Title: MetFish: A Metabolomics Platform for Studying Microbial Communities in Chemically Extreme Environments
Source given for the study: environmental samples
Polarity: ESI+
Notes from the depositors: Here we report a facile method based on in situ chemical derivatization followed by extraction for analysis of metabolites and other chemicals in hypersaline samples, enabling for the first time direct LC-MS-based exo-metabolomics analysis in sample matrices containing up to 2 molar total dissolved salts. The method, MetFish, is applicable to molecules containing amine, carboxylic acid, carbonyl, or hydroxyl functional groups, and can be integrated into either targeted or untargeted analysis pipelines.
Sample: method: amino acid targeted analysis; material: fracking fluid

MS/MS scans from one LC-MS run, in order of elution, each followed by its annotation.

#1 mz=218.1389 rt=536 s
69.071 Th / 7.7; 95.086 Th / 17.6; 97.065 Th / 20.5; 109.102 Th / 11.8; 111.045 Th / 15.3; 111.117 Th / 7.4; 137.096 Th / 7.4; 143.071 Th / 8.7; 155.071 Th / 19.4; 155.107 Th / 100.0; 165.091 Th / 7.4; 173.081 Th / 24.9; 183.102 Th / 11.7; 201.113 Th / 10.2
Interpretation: The ion is C10H20NO4+.
Peak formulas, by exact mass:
- 201.113 = C10H17O4+ (NH3 lost)
- 183.102 = C10H15O3+ (H2O + NH3 lost)
- 173.081 = C8H13O4+ (C2H7N lost)
- 165.091 = C10H13O2+ (2 H2O + NH3 lost)
- 155.107 = C9H15O2+ (CH5NO2 lost)
- 155.071 = C8H11O3+ (C2H9NO lost)
- 143.071 = C7H11O3+ (C3H9NO lost)
- 137.096 = C9H13O+ (CH7NO3 lost)
- 111.117 = C8H15+
- 111.045 = C6H7O2+
- 109.102 = C8H13+
- 97.065 = C6H9O+
- 95.086 = C7H11+
- 69.071 = C5H9+

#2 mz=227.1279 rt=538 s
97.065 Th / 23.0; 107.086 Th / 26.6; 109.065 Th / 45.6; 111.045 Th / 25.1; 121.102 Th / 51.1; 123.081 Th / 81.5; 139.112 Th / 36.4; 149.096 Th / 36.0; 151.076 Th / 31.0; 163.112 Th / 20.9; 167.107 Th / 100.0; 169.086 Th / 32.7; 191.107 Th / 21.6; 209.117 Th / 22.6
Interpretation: The ion is C12H19O4+.
Peak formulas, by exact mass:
- 209.117 = C12H17O3+ (H2O lost)
- 191.107 = C12H15O2+ (2 H2O lost)
- 169.086 = C9H13O3+ (C3H6O lost)
- 167.107 = C10H15O2+ (C2H4O2 lost)
- 163.112 = C11H15O+ (CH2O2 + H2O lost)
- 151.076 = C9H11O2+ (C3H8O2 lost)
- 149.096 = C10H13O+ (C2H6O3 lost)
- 139.112 = C9H15O+ (C3H4O3 lost)
- 123.081 = C8H11O+
- 121.102 = C9H13+
- 111.045 = C6H7O2+
- 109.065 = C7H9O+
- 107.086 = C8H11+
- 97.065 = C6H9O+

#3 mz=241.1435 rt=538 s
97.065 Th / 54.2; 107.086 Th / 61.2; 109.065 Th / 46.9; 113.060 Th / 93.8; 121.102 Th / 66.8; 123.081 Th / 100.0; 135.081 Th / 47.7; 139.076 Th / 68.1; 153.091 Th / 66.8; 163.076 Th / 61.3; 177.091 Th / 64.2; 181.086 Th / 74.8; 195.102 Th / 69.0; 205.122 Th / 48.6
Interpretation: Likely formula C13H20O4 ([M+H]+, ion C13H21O4+).
Peak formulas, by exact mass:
- 205.122 = C13H17O2+ (2 H2O lost)
- 195.102 = C11H15O3+ (C2H6O lost)
- 181.086 = C10H13O3+ (C3H8O lost)
- 177.091 = C11H13O2+ (C2H8O2 lost)
- 163.076 = C10H11O2+ (C3H10O2 lost)
- 153.091 = C9H13O2+ (C4H8O2 lost)
- 139.076 = C8H11O2+
- 135.081 = C9H11O+
- 123.081 = C8H11O+
- 121.102 = C9H13+
- 113.060 = C6H9O2+
- 109.065 = C7H9O+
- 107.086 = C8H11+
- 97.065 = C6H9O+

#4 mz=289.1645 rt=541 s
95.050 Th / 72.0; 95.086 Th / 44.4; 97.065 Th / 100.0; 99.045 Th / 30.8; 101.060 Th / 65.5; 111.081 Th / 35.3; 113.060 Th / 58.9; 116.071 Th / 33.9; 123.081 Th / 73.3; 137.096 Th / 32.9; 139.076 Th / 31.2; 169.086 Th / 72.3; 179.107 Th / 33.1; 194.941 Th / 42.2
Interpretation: The ion is C14H25O6+.
Peak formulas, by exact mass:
- 179.107 = C11H15O2+
- 169.086 = C9H13O3+
- 139.076 = C8H11O2+
- 137.096 = C9H13O+
- 123.081 = C8H11O+
- 113.060 = C6H9O2+
- 111.081 = C7H11O+
- 101.060 = C5H9O2+
- 99.045 = C5H7O2+
- 97.065 = C6H9O+
- 95.086 = C7H11+
- 95.050 = C6H7O+

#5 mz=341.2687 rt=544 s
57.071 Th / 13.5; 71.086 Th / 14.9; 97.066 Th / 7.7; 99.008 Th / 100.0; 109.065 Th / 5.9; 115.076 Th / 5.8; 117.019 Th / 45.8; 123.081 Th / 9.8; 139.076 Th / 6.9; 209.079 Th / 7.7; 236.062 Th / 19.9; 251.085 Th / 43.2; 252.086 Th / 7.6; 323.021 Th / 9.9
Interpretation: Likely formula C20H36O4 ([M+H]+, ion C20H37O4+). Likely class: Fatty Acyls.
Peak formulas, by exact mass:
- 139.076 = C8H11O2+
- 123.081 = C8H11O+
- 117.019 = C4H5O4+
- 115.076 = C6H11O2+
- 109.065 = C7H9O+
- 99.008 = C4H3O3+
- 97.066 = C6H9O+
- 71.086 = C5H11+
- 57.071 = C4H9+

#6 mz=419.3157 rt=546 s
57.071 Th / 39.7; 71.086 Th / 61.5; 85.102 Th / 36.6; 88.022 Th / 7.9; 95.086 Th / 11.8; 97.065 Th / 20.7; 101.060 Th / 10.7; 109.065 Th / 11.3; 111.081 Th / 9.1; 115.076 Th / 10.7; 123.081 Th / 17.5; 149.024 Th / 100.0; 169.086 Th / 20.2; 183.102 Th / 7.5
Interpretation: Best ion formula, uncertain: C26H43O4+. Likely class: Benzene and substituted derivatives.
Peak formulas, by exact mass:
- 183.102 = C10H15O3+
- 169.086 = C9H13O3+
- 149.024 = C8H5O3+
- 123.081 = C8H11O+
- 115.076 = C6H11O2+
- 111.081 = C7H11O+
- 109.065 = C7H9O+
- 101.060 = C5H9O2+
- 97.065 = C6H9O+
- 95.086 = C7H11+
- 85.102 = C6H13+
- 71.086 = C5H11+
- 57.071 = C4H9+

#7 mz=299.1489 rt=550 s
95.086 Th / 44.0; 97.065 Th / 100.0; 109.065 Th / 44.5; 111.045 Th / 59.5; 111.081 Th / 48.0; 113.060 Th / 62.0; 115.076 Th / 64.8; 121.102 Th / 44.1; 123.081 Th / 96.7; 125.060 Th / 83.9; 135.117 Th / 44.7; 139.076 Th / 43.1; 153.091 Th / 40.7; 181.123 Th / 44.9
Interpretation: Likely formula C15H22O6 ([M+H]+, ion C15H23O6+).
Peak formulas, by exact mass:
- 181.123 = C11H17O2+
- 153.091 = C9H13O2+
- 139.076 = C8H11O2+
- 135.117 = C10H15+
- 125.060 = C7H9O2+
- 123.081 = C8H11O+
- 121.102 = C9H13+
- 115.076 = C6H11O2+
- 113.060 = C6H9O2+
- 111.081 = C7H11O+
- 111.045 = C6H7O2+
- 109.065 = C7H9O+
- 97.065 = C6H9O+
- 95.086 = C7H11+

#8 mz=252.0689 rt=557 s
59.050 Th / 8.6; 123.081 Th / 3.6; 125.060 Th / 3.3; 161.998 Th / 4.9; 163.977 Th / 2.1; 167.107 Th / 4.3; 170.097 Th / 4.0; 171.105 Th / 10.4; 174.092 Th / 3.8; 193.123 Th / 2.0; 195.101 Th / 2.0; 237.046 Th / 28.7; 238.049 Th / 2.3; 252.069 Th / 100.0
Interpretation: Likely formula C12H13NO3S ([M+H]+, ion C12H14NO3S+).
Candidates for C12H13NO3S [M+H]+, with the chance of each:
- Dansyl acid, CN(C)c1cccc2c(S(=O)(=O)O)cccc12, p=0.08
- 5-(dimethylamino)-2-naphthalenesulfonic acid, CN(C)c1cccc2cc(S(=O)(=O)O)ccc12, p=0.04
- something else, p=0.88
Peak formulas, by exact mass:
- 252.069 = C12H14NO3S+ precursor
- 237.046 = C11H11NO3S+•
- 125.060 = C7H9O2+
- 123.081 = C8H11O+
- 59.050 = C3H7O+

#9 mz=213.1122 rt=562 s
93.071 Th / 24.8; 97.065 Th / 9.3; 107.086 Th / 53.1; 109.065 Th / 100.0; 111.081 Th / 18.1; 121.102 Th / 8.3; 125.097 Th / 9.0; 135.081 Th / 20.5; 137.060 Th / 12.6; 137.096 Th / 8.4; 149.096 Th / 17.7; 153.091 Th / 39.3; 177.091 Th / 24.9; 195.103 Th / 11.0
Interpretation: The ion is C11H17O4+.
Peak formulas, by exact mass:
- 195.103 = C11H15O3+ (H2O lost)
- 177.091 = C11H13O2+ (2 H2O lost)
- 153.091 = C9H13O2+ (C2H4O2 lost)
- 149.096 = C10H13O+ (CH2O2 + H2O lost)
- 137.096 = C9H13O+ (C2H4O3 lost)
- 137.060 = C8H9O2+ (C3H8O2 lost)
- 135.081 = C9H11O+ (C2H6O3 lost)
- 125.097 = C8H13O+ (C3H4O3 lost)
- 121.102 = C9H13+ (C2H4O4 lost)
- 111.081 = C7H11O+
- 109.065 = C7H9O+
- 107.086 = C8H11+
- 97.065 = C6H9O+
- 93.071 = C7H9+

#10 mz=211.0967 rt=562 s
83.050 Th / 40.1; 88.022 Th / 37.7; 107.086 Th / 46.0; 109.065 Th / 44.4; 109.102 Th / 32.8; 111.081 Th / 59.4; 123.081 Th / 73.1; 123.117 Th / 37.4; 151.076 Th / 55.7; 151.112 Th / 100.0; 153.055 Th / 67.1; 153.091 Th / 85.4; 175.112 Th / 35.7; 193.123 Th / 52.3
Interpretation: The ion is C11H15O4+.
Peak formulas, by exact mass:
- 153.091 = C9H13O2+ (C2H2O2 lost)
- 153.055 = C8H9O3+ (C3H6O lost)
- 151.076 = C9H11O2+ (C2H4O2 lost)
- 123.117 = C9H15+ (C2O4 lost)
- 123.081 = C8H11O+ (C3H4O3 lost)
- 111.081 = C7H11O+
- 109.102 = C8H13+
- 109.065 = C7H9O+
- 107.086 = C8H11+
- 83.050 = C5H7O+

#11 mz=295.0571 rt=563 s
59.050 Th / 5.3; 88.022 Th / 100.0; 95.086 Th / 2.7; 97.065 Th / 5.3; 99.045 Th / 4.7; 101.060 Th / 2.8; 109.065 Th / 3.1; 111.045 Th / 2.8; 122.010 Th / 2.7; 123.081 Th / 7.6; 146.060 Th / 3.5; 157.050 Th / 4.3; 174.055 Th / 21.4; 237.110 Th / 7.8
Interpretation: Likely formula C13H14N2O2S2 ([M+H]+, ion C13H15N2O2S2+).
Peak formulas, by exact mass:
- 174.055 = C10H8NO2+
- 123.081 = C8H11O+
- 99.045 = C5H7O2+
- 97.065 = C6H9O+
- 88.022 = C3H6NS+
- 59.050 = C3H7O+

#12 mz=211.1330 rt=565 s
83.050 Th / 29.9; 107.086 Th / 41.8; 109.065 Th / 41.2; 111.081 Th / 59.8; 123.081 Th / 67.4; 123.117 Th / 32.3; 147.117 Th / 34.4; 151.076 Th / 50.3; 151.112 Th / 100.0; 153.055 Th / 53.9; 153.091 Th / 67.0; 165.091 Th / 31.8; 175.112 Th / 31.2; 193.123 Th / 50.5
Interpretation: The ion is C12H19O3+.
Peak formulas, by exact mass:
- 193.123 = C12H17O2+ (H2O lost)
- 175.112 = C12H15O+ (2 H2O lost)
- 165.091 = C10H13O2+ (C2H6O lost)
- 153.091 = C9H13O2+ (C3H6O lost)
- 153.055 = C8H9O3+ (C4H10 lost)
- 151.112 = C10H15O+ (C2H4O2 lost)
- 151.076 = C9H11O2+ (C3H8O lost)
- 147.117 = C11H15+ (CH2O2 + H2O lost)
- 123.117 = C9H15+ (C3H4O3 lost)
- 123.081 = C8H11O+ (C4H8O2 lost)
- 111.081 = C7H11O+
- 109.065 = C7H9O+
- 107.086 = C8H11+
- 83.050 = C5H7O+

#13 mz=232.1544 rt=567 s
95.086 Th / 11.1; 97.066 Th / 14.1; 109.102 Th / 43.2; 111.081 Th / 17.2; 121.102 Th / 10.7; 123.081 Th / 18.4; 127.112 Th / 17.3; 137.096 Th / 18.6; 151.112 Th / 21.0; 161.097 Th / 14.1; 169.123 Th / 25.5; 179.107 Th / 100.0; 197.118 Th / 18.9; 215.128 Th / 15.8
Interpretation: The ion is C11H22NO4+.
Peak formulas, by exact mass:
- 197.118 = C11H17O3+ (H2O + NH3 lost)
- 179.107 = C11H15O2+ (2 H2O + NH3 lost)
- 169.123 = C10H17O2+ (CH5NO2 lost)
- 161.097 = C11H13O+ (H9NO3 lost)
- 151.112 = C10H15O+ (CH7NO3 lost)
- 137.096 = C9H13O+ (C2H9NO3 lost)
- 127.112 = C8H15O+
- 123.081 = C8H11O+
- 121.102 = C9H13+
- 111.081 = C7H11O+
- 109.102 = C8H13+
- 97.066 = C6H9O+
- 95.086 = C7H11+

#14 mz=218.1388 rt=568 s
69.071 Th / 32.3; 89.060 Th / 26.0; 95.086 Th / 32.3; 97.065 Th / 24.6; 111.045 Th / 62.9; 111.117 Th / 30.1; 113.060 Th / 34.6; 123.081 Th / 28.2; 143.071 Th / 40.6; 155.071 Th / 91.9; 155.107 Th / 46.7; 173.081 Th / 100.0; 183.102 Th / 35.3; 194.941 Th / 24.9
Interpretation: The ion is C10H20NO4+.
Peak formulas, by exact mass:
- 183.102 = C10H15O3+ (H2O + NH3 lost)
- 173.081 = C8H13O4+ (C2H7N lost)
- 155.107 = C9H15O2+ (CH5NO2 lost)
- 155.071 = C8H11O3+ (C2H9NO lost)
- 143.071 = C7H11O3+ (C3H9NO lost)
- 123.081 = C8H11O+ (C2H9NO3 lost)
- 113.060 = C6H9O2+
- 111.117 = C8H15+
- 111.045 = C6H7O2+
- 97.065 = C6H9O+
- 95.086 = C7H11+
- 89.060 = C4H9O2+
- 69.071 = C5H9+

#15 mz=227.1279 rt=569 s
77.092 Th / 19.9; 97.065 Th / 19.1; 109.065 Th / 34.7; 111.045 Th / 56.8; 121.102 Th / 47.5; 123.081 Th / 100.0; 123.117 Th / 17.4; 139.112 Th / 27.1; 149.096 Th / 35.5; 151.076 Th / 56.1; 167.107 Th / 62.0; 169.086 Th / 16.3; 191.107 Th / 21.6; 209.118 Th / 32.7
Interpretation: Likely formula C12H18O4 ([M+H]+, ion C12H19O4+).
Peak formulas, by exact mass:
- 209.118 = C12H17O3+ (H2O lost)
- 191.107 = C12H15O2+ (2 H2O lost)
- 169.086 = C9H13O3+ (C3H6O lost)
- 167.107 = C10H15O2+ (C2H4O2 lost)
- 151.076 = C9H11O2+ (C3H8O2 lost)
- 149.096 = C10H13O+ (C2H6O3 lost)
- 139.112 = C9H15O+ (C3H4O3 lost)
- 123.117 = C9H15+
- 123.081 = C8H11O+
- 121.102 = C9H13+
- 111.045 = C6H7O2+
- 109.065 = C7H9O+
- 97.065 = C6H9O+

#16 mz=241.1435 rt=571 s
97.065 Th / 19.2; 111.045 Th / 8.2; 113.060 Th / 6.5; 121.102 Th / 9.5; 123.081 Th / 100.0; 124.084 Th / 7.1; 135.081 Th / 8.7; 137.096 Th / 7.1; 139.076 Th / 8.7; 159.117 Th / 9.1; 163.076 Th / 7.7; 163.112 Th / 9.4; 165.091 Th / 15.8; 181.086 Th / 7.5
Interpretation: Likely formula C13H20O4 ([M+H]+, ion C13H21O4+).
Peak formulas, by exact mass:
- 181.086 = C10H13O3+ (C3H8O lost)
- 165.091 = C10H13O2+ (C3H8O2 lost)
- 163.112 = C11H15O+ (C2H6O3 lost)
- 163.076 = C10H11O2+ (C3H10O2 lost)
- 159.117 = C12H15+ (CH6O4 lost)
- 139.076 = C8H11O2+
- 137.096 = C9H13O+
- 135.081 = C9H11O+
- 123.081 = C8H11O+
- 121.102 = C9H13+
- 113.060 = C6H9O2+
- 111.045 = C6H7O2+
- 97.065 = C6H9O+

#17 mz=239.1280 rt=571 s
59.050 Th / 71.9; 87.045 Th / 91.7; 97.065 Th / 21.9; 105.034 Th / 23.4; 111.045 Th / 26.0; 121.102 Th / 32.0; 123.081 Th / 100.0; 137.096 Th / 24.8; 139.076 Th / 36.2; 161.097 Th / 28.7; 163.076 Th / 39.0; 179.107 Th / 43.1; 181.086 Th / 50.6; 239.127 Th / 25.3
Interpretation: The ion is C13H19O4+.
Peak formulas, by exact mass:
- 239.127 = C13H19O4+ precursor
- 181.086 = C10H13O3+ (C3H6O lost)
- 179.107 = C11H15O2+ (C2H4O2 lost)
- 163.076 = C10H11O2+ (C3H8O2 lost)
- 161.097 = C11H13O+ (C2H6O3 lost)
- 139.076 = C8H11O2+
- 137.096 = C9H13O+
- 123.081 = C8H11O+
- 121.102 = C9H13+
- 111.045 = C6H7O2+
- 105.034 = C7H5O+
- 97.065 = C6H9O+
- 87.045 = C4H7O2+
- 59.050 = C3H7O+

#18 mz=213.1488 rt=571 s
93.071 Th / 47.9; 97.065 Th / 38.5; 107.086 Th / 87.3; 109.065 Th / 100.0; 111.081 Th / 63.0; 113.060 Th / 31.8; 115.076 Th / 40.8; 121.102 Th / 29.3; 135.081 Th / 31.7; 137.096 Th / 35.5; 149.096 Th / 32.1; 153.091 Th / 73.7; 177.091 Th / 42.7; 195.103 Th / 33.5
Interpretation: Likely formula C12H20O3 ([M+H]+, ion C12H21O3+).
Peak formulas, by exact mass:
- 153.091 = C9H13O2+ (C3H8O lost)
- 149.096 = C10H13O+ (C2H8O2 lost)
- 137.096 = C9H13O+ (C3H8O2 lost)
- 135.081 = C9H11O+ (C3H10O2 lost)
- 121.102 = C9H13+ (C3H8O3 lost)
- 115.076 = C6H11O2+ (C6H10O lost)
- 113.060 = C6H9O2+
- 111.081 = C7H11O+
- 109.065 = C7H9O+
- 107.086 = C8H11+
- 97.065 = C6H9O+
- 93.071 = C7H9+

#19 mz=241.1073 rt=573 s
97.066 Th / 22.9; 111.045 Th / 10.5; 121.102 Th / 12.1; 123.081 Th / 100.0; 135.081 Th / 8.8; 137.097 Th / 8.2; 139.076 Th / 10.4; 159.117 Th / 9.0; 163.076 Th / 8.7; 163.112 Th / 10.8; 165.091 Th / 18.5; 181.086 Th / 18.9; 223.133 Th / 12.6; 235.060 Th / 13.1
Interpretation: Likely formula C12H16O5 ([M+H]+, ion C12H17O5+).
Peak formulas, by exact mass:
- 181.086 = C10H13O3+ (C2H4O2 lost)
- 165.091 = C10H13O2+ (C2H4O3 lost)
- 163.112 = C11H15O+ (CH2O4 lost)
- 163.076 = C10H11O2+ (C2H6O3 lost)
- 139.076 = C8H11O2+
- 137.097 = C9H13O+
- 135.081 = C9H11O+
- 123.081 = C8H11O+
- 121.102 = C9H13+
- 111.045 = C6H7O2+
- 97.066 = C6H9O+

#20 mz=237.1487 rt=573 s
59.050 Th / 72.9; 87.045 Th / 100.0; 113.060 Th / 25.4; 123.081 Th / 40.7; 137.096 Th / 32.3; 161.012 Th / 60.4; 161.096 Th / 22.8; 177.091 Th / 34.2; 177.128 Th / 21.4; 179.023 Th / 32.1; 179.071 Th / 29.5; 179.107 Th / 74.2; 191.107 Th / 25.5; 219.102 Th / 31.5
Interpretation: Likely formula C14H20O3 ([M+H]+, ion C14H21O3+).
Peak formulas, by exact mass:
- 191.107 = C12H15O2+ (C2H6O lost)
- 179.107 = C11H15O2+ (C3H6O lost)
- 179.071 = C10H11O3+ (C4H10 lost)
- 177.128 = C12H17O+ (C2H4O2 lost)
- 177.091 = C11H13O2+ (C3H8O lost)
- 161.096 = C11H13O+ (C3H8O2 lost)
- 137.096 = C9H13O+
- 123.081 = C8H11O+
- 113.060 = C6H9O2+
- 87.045 = C4H7O2+
- 59.050 = C3H7O+
